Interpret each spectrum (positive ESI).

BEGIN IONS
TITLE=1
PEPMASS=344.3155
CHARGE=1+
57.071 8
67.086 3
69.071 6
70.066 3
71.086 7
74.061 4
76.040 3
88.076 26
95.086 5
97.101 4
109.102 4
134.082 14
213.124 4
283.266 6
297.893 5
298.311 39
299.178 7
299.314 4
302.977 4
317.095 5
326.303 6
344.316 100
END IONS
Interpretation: Ion C20H42NO3+, likely [M+H]+ of C20H41NO3; structure open. tR 827 s.
Peak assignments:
  57.071 = C4H9+
  69.071 = C5H9+
  70.066 = C4H8N+
  71.086 = C5H11+
  74.061 = C3H8NO+
  76.040 = C2H6NO2+
  88.076 = C4H10NO+
  95.086 = C7H11+
  97.101 = C7H13+
  109.102 = C8H13+
  134.082 = C5H12NO3+
  283.266 = C18H35O2+
  298.311 = C19H40NO+
  344.316 = precursor

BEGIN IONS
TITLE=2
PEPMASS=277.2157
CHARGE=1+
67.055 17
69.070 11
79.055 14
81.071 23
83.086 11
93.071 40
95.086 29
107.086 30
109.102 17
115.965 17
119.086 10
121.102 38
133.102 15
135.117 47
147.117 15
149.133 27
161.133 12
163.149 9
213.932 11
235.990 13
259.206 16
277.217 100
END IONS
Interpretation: Lipid FA 18:3;O (C18H30O3, [M+H-H2O]+), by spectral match. Only the carbons, unsaturation and extra oxygens of the chain are known. tR 828 s.
Peak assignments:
  67.055 = C5H7+
  69.070 = C5H9+
  79.055 = C6H7+
  81.071 = C6H9+
  83.086 = C6H11+
  93.071 = C7H9+
  95.086 = C7H11+
  107.086 = C8H11+
  109.102 = C8H13+
  119.086 = C9H11+
  121.102 = C9H13+
  133.102 = C10H13+
  135.117 = C10H15+
  147.117 = C11H15+
  149.133 = C11H17+
  161.133 = C12H17+
  163.149 = C12H19+
  259.206 = C18H27O+
  277.217 = precursor

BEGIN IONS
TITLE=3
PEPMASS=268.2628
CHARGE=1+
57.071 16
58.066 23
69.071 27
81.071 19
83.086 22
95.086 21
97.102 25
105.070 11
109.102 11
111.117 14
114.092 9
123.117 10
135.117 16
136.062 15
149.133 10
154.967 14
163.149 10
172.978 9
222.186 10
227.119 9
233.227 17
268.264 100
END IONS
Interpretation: Ion formula C17H34NO+; adduct and structure open. tR 828 s.
Peak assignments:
  57.071 = C4H9+
  58.066 = C3H8N+
  69.071 = C5H9+
  81.071 = C6H9+
  83.086 = C6H11+
  95.086 = C7H11+
  97.102 = C7H13+
  105.070 = C8H9+
  109.102 = C8H13+
  111.117 = C8H15+
  114.092 = C6H12NO+
  123.117 = C9H15+
  135.117 = C10H15+
  233.227 = C17H29+
  268.264 = precursor

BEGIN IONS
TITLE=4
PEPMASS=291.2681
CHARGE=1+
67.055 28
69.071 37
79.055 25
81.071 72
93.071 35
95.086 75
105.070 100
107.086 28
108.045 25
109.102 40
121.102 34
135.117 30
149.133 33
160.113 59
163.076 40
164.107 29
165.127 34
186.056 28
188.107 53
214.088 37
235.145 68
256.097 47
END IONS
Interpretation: Ion formula C20H35O+; adduct and structure open. tR 828 s.
Peak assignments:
  67.055 = C5H7+
  69.071 = C5H9+
  79.055 = C6H7+
  81.071 = C6H9+
  93.071 = C7H9+
  95.086 = C7H11+
  105.070 = C8H9+
  107.086 = C8H11+
  109.102 = C8H13+
  121.102 = C9H13+
  135.117 = C10H15+
  149.133 = C11H17+
  165.127 = C11H17O+

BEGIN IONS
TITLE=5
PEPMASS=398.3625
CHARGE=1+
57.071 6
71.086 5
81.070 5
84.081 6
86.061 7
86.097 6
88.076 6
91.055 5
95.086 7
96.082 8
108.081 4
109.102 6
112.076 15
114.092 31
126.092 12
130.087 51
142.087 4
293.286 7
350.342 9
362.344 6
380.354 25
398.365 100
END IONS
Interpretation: Ion formula C24H48NO3+; adduct and structure open. tR 829 s.
Peak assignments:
  57.071 = C4H9+
  71.086 = C5H11+
  81.070 = C6H9+
  84.081 = C5H10N+
  86.061 = C4H8NO+
  86.097 = C5H12N+
  88.076 = C4H10NO+
  91.055 = C7H7+
  95.086 = C7H11+
  96.082 = C6H10N+
  108.081 = C7H10N+
  109.102 = C8H13+
  112.076 = C6H10NO+
  114.092 = C6H12NO+
  126.092 = C7H12NO+
  130.087 = C6H12NO2+
  142.087 = C7H12NO2+
  293.286 = C20H37O+
  362.344 = C24H44NO+
  380.354 = C24H46NO2+
  398.365 = precursor

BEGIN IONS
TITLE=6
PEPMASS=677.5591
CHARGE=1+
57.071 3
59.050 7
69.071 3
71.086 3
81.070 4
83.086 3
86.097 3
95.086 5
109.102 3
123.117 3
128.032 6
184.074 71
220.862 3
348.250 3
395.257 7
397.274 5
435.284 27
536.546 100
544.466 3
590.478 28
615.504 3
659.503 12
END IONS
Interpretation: Ion formula C37H78N2O6P+; adduct and structure open. tR 829 s.
Peak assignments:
  59.050 = C3H7O+
  95.086 = C7H11+
  184.074 = C5H15NO4P+
  395.257 = C19H40O6P+
  397.274 = C19H42O6P+

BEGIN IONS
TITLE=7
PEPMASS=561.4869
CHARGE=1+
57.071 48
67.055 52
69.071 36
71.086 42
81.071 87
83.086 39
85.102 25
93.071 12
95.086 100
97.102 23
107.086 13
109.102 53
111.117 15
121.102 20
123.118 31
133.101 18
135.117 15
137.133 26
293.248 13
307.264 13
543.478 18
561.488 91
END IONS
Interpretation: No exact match. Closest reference: DG 34:1 ([M+H-H2O]+ 577.5190), shifted by -16.0313 (-CH4). That gives C36H65O4+. The scaffold is a hypothesis. tR 829 s.
Peak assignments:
  57.071 = C4H9+
  67.055 = C5H7+
  69.071 = C5H9+
  71.086 = C5H11+
  81.071 = C6H9+
  83.086 = C6H11+
  85.102 = C6H13+
  93.071 = C7H9+
  95.086 = C7H11+
  97.102 = C7H13+
  107.086 = C8H11+
  109.102 = C8H13+
  111.117 = C8H15+
  121.102 = C9H13+
  123.118 = C9H15+
  133.101 = C10H13+
  135.117 = C10H15+
  137.133 = C10H17+
  561.488 = precursor

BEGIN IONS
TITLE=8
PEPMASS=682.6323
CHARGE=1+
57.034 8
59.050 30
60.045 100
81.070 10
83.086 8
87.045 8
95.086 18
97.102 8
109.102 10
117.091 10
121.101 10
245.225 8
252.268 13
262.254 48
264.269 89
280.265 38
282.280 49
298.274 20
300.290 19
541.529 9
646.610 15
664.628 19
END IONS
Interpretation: Ion C42H84NO5+, likely [M+H]+ of C42H83NO5; structure open. tR 830 s.
Peak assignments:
  57.034 = C3H5O+
  59.050 = C3H7O+
  60.045 = C2H6NO+
  81.070 = C6H9+
  83.086 = C6H11+
  87.045 = C4H7O2+
  95.086 = C7H11+
  97.102 = C7H13+
  109.102 = C8H13+
  117.091 = C6H13O2+
  121.101 = C9H13+
  262.254 = C18H32N+
  264.269 = C18H34N+
  280.265 = C18H34NO+
  282.280 = C18H36NO+
  300.290 = C18H38NO2+
  664.628 = C42H82NO4+

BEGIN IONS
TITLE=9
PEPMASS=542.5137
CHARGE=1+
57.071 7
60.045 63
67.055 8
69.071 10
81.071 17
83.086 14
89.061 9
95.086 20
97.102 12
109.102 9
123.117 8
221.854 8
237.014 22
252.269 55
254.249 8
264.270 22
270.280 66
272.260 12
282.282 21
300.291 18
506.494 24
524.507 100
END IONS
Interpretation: Ion C33H68NO4+, likely [M+H]+ of C33H67NO4; structure open. tR 831 s.
Peak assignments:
  57.071 = C4H9+
  60.045 = C2H6NO+
  67.055 = C5H7+
  69.071 = C5H9+
  81.071 = C6H9+
  83.086 = C6H11+
  95.086 = C7H11+
  97.102 = C7H13+
  109.102 = C8H13+
  123.117 = C9H15+
  252.269 = C17H34N+
  254.249 = C16H32NO+
  264.270 = C18H34N+
  270.280 = C17H36NO+
  272.260 = C16H34NO2+
  300.291 = C18H38NO2+
  506.494 = C33H64NO2+
  524.507 = C33H66NO3+

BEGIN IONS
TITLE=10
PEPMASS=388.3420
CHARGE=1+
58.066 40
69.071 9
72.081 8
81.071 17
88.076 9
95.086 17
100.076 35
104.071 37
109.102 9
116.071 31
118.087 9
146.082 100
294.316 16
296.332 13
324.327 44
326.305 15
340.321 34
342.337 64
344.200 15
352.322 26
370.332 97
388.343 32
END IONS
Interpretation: Ion C22H46NO4+, likely [M+H]+ of C22H45NO4; structure open. tR 831 s.
Peak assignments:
  58.066 = C3H8N+
  69.071 = C5H9+
  72.081 = C4H10N+
  81.071 = C6H9+
  88.076 = C4H10NO+
  95.086 = C7H11+
  100.076 = C5H10NO+
  104.071 = C4H10NO2+
  109.102 = C8H13+
  116.071 = C5H10NO2+
  118.087 = C5H12NO2+
  146.082 = C6H12NO3+
  296.332 = C20H42N+
  324.327 = C21H42NO+
  342.337 = C21H44NO2+
  352.322 = C22H42NO2+
  370.332 = C22H44NO3+
  388.343 = precursor

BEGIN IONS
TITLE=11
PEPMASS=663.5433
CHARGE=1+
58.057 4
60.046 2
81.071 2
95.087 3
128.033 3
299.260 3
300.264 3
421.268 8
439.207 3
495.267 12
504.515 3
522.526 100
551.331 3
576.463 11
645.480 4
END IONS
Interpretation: Lipid PE-Cer 34:0;O2 (C36H75N2O6P, [M+H]+); chains and positions are not fixed. tR 831 s.
Peak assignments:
  522.526 = C34H68NO2+

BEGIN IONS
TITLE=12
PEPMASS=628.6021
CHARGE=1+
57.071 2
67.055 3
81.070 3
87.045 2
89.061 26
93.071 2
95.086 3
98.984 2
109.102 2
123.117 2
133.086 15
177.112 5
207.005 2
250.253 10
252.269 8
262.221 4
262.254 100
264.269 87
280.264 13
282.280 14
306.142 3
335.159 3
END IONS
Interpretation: Level 3: Cer 42:3;O2 | C42H79NO3 | [M+H-H2O]+. Only the total of carbons and double bonds is known. tR 831 s.
Peak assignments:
  250.253 = C17H32N+
  252.269 = C17H34N+
  262.254 = C18H32N+
  264.269 = C18H34N+
  280.264 = C18H34NO+
  282.280 = C18H36NO+

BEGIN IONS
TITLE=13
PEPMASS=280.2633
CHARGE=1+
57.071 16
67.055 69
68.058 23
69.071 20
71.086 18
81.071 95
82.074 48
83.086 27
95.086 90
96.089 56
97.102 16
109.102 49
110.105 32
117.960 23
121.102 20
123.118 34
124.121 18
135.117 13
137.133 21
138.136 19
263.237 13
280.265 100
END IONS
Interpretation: Ion formula C18H34NO+; adduct and structure open. Possibly an in-source product of scan 8. tR 832 s.
Peak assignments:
  57.071 = C4H9+
  67.055 = C5H7+
  69.071 = C5H9+
  71.086 = C5H11+
  81.071 = C6H9+
  83.086 = C6H11+
  95.086 = C7H11+
  97.102 = C7H13+
  109.102 = C8H13+
  121.102 = C9H13+
  123.118 = C9H15+
  135.117 = C10H15+
  137.133 = C10H17+
  263.237 = C18H31O+
  280.265 = precursor

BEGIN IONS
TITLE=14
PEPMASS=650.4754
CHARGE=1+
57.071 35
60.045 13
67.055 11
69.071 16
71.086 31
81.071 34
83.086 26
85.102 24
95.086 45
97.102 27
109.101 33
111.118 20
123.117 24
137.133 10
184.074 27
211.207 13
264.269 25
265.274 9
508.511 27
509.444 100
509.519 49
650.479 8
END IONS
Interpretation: Ion formula C34H69NO8P+; adduct and structure open. tR 832 s.
Peak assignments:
  57.071 = C4H9+
  60.045 = C2H6NO+
  67.055 = C5H7+
  69.071 = C5H9+
  71.086 = C5H11+
  81.071 = C6H9+
  83.086 = C6H11+
  85.102 = C6H13+
  95.086 = C7H11+
  97.102 = C7H13+
  109.101 = C8H13+
  111.118 = C8H15+
  123.117 = C9H15+
  137.133 = C10H17+
  184.074 = C5H15NO4P+
  211.207 = C14H27O+
  264.269 = C18H34N+
  508.511 = C33H66NO2+
  650.479 = precursor

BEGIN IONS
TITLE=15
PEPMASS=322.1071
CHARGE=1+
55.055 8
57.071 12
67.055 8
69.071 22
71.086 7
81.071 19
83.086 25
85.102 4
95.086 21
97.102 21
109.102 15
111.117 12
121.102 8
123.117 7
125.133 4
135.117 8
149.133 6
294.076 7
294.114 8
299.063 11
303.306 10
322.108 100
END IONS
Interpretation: Level 4: C19H16NO4+. tR 832 s.
Peak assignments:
  55.055 = C4H7+
  67.055 = C5H7+
  69.071 = C5H9+
  81.071 = C6H9+
  294.114 = C18H16NO3+
  322.108 = precursor

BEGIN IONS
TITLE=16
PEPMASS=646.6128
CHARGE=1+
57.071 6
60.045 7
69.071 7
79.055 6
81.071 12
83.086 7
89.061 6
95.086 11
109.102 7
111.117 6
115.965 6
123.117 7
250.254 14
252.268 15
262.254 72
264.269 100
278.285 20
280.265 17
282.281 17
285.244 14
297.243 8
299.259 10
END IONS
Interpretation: [M+H]+ of Cer 42:3;O2, C42H79NO3 (rule-based lipid annotation). Sum composition; the individual chains are not resolved. tR 833 s.
Peak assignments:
  57.071 = C4H9+
  60.045 = C2H6NO+
  69.071 = C5H9+
  79.055 = C6H7+
  81.071 = C6H9+
  83.086 = C6H11+
  95.086 = C7H11+
  109.102 = C8H13+
  111.117 = C8H15+
  123.117 = C9H15+
  250.254 = C17H32N+
  262.254 = C18H32N+
  264.269 = C18H34N+
  278.285 = C19H36N+
  280.265 = C18H34NO+
  282.281 = C18H36NO+
  285.244 = C17H33O3+
  297.243 = C18H33O3+
  299.259 = C18H35O3+

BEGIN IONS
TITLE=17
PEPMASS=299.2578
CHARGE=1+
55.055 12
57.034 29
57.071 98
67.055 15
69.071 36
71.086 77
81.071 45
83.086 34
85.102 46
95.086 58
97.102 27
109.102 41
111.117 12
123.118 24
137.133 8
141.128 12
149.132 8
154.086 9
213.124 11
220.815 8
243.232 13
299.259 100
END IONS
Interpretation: Ion formula C18H35O3+; adduct and structure open. tR 833 s.
Peak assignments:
  55.055 = C4H7+
  57.034 = C3H5O+
  57.071 = C4H9+
  67.055 = C5H7+
  69.071 = C5H9+
  71.086 = C5H11+
  81.071 = C6H9+
  83.086 = C6H11+
  85.102 = C6H13+
  95.086 = C7H11+
  97.102 = C7H13+
  109.102 = C8H13+
  111.117 = C8H15+
  123.118 = C9H15+
  137.133 = C10H17+
  141.128 = C9H17O+
  149.132 = C11H17+
  299.259 = precursor

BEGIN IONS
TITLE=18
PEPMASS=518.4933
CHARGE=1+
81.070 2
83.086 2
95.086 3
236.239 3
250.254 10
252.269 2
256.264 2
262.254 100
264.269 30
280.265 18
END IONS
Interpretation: Ion C34H64NO2+, likely [M+H-H2O]+ of C34H65NO3; structure open. Likely class: Sphingolipids. tR 833 s.
Peak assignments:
  250.254 = C17H32N+
  262.254 = C18H32N+
  264.269 = C18H34N+
  280.265 = C18H34NO+

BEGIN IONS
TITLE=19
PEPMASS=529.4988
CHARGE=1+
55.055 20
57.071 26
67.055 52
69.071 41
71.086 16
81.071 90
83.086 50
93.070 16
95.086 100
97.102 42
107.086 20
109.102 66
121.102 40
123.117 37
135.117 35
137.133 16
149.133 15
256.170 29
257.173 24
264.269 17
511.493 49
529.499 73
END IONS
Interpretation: Ion formula C36H65O2+; adduct and structure open. tR 833 s.
Peak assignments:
  55.055 = C4H7+
  57.071 = C4H9+
  67.055 = C5H7+
  69.071 = C5H9+
  71.086 = C5H11+
  81.071 = C6H9+
  83.086 = C6H11+
  93.070 = C7H9+
  95.086 = C7H11+
  97.102 = C7H13+
  107.086 = C8H11+
  109.102 = C8H13+
  121.102 = C9H13+
  123.117 = C9H15+
  135.117 = C10H15+
  137.133 = C10H17+
  149.133 = C11H17+
  529.499 = precursor

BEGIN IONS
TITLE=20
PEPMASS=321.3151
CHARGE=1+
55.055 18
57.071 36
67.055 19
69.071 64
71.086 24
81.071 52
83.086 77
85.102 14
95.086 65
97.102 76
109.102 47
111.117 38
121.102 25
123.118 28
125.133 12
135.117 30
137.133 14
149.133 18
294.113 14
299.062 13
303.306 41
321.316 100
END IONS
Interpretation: Ion formula C22H41O+; adduct and structure open. Likely class: Fatty Acyls. tR 834 s.
Peak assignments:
  55.055 = C4H7+
  57.071 = C4H9+
  67.055 = C5H7+
  69.071 = C5H9+
  71.086 = C5H11+
  81.071 = C6H9+
  83.086 = C6H11+
  85.102 = C6H13+
  95.086 = C7H11+
  97.102 = C7H13+
  109.102 = C8H13+
  111.117 = C8H15+
  121.102 = C9H13+
  123.118 = C9H15+
  125.133 = C9H17+
  135.117 = C10H15+
  137.133 = C10H17+
  149.133 = C11H17+
  303.306 = C22H39+
  321.316 = precursor

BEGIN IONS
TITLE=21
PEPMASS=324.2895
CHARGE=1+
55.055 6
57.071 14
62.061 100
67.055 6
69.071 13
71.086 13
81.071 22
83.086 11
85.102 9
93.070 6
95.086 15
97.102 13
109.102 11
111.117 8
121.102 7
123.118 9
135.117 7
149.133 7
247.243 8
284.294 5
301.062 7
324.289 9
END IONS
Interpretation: [M+H]+ of NAE 18:2, C20H37NO2 (rule-based lipid annotation). tR 834 s.
Peak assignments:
  55.055 = C4H7+
  57.071 = C4H9+
  62.061 = C2H8NO+
  67.055 = C5H7+
  69.071 = C5H9+
  71.086 = C5H11+
  81.071 = C6H9+
  83.086 = C6H11+
  85.102 = C6H13+
  93.070 = C7H9+
  95.086 = C7H11+
  97.102 = C7H13+
  109.102 = C8H13+
  111.117 = C8H15+
  121.102 = C9H13+
  123.118 = C9H15+
  135.117 = C10H15+
  149.133 = C11H17+
  247.243 = C18H31+
  324.289 = precursor

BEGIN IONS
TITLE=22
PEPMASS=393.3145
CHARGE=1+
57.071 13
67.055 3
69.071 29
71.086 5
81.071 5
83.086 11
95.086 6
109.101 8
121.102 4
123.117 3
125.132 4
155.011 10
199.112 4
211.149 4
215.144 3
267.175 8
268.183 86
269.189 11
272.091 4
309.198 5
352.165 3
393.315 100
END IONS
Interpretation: Ion formula C28H41O+; adduct and structure open. Likely class: Steroids and steroid derivatives. tR 834 s.
Possible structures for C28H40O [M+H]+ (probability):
  CC(C)C(C)C=CC(C)C1CC=C2C3=C(CCC21C)C1(C)CCC(=O)C=C1CC3 (in silico) (0.10)
  other (0.90)
Peak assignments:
  57.071 = C4H9+
  69.071 = C5H9+
  71.086 = C5H11+
  81.071 = C6H9+
  83.086 = C6H11+
  95.086 = C7H11+
  109.101 = C8H13+
  121.102 = C9H13+
  125.132 = C9H17+
  199.112 = C14H15O+
  211.149 = C16H19+
  267.175 = C19H23O+
  268.183 = C19H24O+•
  393.315 = precursor

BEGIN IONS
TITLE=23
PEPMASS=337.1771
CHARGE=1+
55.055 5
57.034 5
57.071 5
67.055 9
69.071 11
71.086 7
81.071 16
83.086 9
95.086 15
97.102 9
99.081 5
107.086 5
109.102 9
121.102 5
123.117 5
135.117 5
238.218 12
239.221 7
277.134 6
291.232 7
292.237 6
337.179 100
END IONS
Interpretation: Ion C20H26NaO3+, likely [M+Na]+ of C20H26O3; structure open. tR 834 s.
Peak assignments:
  55.055 = C4H7+
  57.034 = C3H5O+
  57.071 = C4H9+
  67.055 = C5H7+
  69.071 = C5H9+
  71.086 = C5H11+
  81.071 = C6H9+
  83.086 = C6H11+
  95.086 = C7H11+
  97.102 = C7H13+
  99.081 = C6H11O+
  107.086 = C8H11+
  109.102 = C8H13+
  121.102 = C9H13+
  123.117 = C9H15+
  135.117 = C10H15+
  337.179 = precursor

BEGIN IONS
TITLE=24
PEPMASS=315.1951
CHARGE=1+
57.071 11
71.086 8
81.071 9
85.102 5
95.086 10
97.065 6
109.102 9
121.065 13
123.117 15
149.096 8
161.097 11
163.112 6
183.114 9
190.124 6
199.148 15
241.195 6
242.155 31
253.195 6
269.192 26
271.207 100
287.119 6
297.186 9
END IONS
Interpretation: Ion formula C20H27O3+; adduct and structure open. tR 834 s.
Peak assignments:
  57.071 = C4H9+
  71.086 = C5H11+
  81.071 = C6H9+
  85.102 = C6H13+
  95.086 = C7H11+
  97.065 = C6H9O+
  109.102 = C8H13+
  121.065 = C8H9O+
  123.117 = C9H15+
  149.096 = C10H13O+
  161.097 = C11H13O+
  163.112 = C11H15O+
  199.148 = C15H19+
  269.192 = C19H25O+
  271.207 = C19H27O+
  297.186 = C20H25O2+

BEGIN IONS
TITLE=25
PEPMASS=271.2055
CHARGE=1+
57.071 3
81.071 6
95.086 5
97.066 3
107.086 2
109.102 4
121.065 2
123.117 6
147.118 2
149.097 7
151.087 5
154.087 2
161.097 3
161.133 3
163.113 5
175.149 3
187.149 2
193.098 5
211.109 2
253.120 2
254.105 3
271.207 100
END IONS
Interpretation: Ion formula C19H27O+; adduct and structure open. tR 834 s.
Peak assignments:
  57.071 = C4H9+
  81.071 = C6H9+
  95.086 = C7H11+
  97.066 = C6H9O+
  107.086 = C8H11+
  109.102 = C8H13+
  121.065 = C8H9O+
  123.117 = C9H15+
  147.118 = C11H15+
  149.097 = C10H13O+
  161.097 = C11H13O+
  161.133 = C12H17+
  163.113 = C11H15O+
  175.149 = C13H19+
  187.149 = C14H19+
  271.207 = precursor

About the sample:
Source given for the study: cereal vinegar sediment (food)
MS platform: Q Exactive HF-X
Material: cereal vinegar sediment
Extract: 80% methanol
Method: positive mode, HSS T3, Q Exactive HF-X
Data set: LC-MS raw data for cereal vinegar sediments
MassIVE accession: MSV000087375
